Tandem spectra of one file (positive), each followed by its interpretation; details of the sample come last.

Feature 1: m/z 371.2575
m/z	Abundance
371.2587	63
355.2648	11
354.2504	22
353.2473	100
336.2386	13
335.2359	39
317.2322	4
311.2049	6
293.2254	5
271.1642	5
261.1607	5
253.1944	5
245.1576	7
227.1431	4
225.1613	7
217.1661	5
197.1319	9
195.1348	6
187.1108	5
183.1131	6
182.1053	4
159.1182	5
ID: The ion is C24H35O3+. Possibly formed in the source. Confidence 0.97. Observed at 3.5 min.
Peaks:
- 371.2587 = precursor
- 353.2473 = C24H33O2+ (loss of H2O)
- 335.2359 = C24H31O+ (loss of 2 H2O)
- 293.2254 = C22H29+ (loss of C2H6O3)
- 253.1944 = C19H25+ (loss of C5H10O3)
- 227.1431 = C16H19O+ (loss of C8H16O2)
- 225.1613 = C17H21+ (loss of C7H14O3)
- 197.1319 = C15H17+ (loss of C9H18O3)
- 187.1108 = C13H15O+ (loss of C11H20O2)

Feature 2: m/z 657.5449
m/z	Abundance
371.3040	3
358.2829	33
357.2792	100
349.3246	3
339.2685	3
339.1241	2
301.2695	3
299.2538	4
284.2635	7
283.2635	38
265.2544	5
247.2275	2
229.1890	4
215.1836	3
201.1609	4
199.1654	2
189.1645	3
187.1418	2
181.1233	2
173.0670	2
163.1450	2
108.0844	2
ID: C42H73O5+; most likely C42H72O5 as [M+H]+. No structure assigned. Likely class: Steroids and steroid derivatives. Confidence 0.90. Observed at 6.2 min.
Ranked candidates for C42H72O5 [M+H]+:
- CCCCCCCCC=CCCCCCCCC(=O)OC1CCC2(C)C(CCC3C2CC(O)C2(C)C(C(C)CCC(=O)O)CCC32)C1: 30%
- CCCCCCCCC=CCCCCCCCC(=O)OC1CCC2(C)C(C1)CC(O)C1C2CCC2(C)C(C(C)CCC(=O)O)CCC12 (in silico): 7%
- other: 63%
Peaks:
- 357.2792 = C24H37O2+
- 283.2635 = C18H35O2+

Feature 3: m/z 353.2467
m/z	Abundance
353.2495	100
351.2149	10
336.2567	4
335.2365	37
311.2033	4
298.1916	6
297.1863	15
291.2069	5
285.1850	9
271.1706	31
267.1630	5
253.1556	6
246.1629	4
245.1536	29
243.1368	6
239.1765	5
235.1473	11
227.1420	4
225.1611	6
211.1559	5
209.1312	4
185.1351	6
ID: Tentative composition C24H33O2+. Possibly formed in the source. Confidence 0.84. Observed at 3.5 min.
Peaks:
- 353.2495 = precursor
- 335.2365 = C24H31O+ (loss of H2O)
- 297.1863 = C20H25O2+ (loss of C4H8)
- 291.2069 = C22H27+ (loss of C2H6O2)
- 285.1850 = C19H25O2+ (loss of C5H8)
- 271.1706 = C18H23O2+ (loss of C6H10)
- 253.1556 = C18H21O+ (loss of C6H12O)
- 245.1536 = C16H21O2+ (loss of C8H12)
- 243.1368 = C16H19O2+ (loss of C8H14)
- 239.1765 = C18H23+ (loss of C6H10O2)
- 235.1473 = C18H19+ (loss of C6H14O2)
- 227.1420 = C16H19O+ (loss of C8H14O)
- 225.1611 = C17H21+ (loss of C7H12O2)
- 209.1312 = C16H17+ (loss of C8H16O2)

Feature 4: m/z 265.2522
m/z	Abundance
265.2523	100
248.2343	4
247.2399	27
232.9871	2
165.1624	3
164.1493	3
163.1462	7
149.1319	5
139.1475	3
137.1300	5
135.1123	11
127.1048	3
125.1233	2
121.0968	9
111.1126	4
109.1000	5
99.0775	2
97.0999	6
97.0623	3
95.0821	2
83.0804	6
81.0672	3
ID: The ion is C18H33O+. Confidence 0.99. Observed at 4.8 min.
Peaks:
- 265.2523 = precursor
- 247.2399 = C18H31+ (loss of H2O)
- 165.1624 = C12H21+ (loss of C6H12O)
- 163.1462 = C12H19+ (loss of C6H14O)
- 149.1319 = C11H17+ (loss of C7H16O)
- 139.1475 = C10H19+ (loss of C8H14O)
- 109.1000 = C8H13+ (loss of C10H20O)
- 97.0999 = C7H13+ (loss of C11H20O)

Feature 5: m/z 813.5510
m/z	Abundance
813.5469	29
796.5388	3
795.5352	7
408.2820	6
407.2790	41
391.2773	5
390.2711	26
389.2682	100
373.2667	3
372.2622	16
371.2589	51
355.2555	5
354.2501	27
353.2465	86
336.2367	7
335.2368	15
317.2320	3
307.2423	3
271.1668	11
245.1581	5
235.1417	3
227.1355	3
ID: The ion is C48H77O10+. Confidence 1.00. Observed at 3.5 min.
Peaks:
- 813.5469 = precursor
- 795.5352 = C48H75O9+ (loss of H2O)
- 407.2790 = C24H39O5+
- 389.2682 = C24H37O4+
- 371.2589 = C24H35O3+
- 353.2465 = C24H33O2+
- 335.2368 = C24H31O+
- 271.1668 = C18H23O2+

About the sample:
Species: Homo sapiens
Acquired on: maXis
Study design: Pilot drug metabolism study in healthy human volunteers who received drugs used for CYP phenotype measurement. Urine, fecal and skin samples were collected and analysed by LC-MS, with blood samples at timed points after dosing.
Clinical group: healthy
Material: feces
Project: DrugMetabolism
Tags: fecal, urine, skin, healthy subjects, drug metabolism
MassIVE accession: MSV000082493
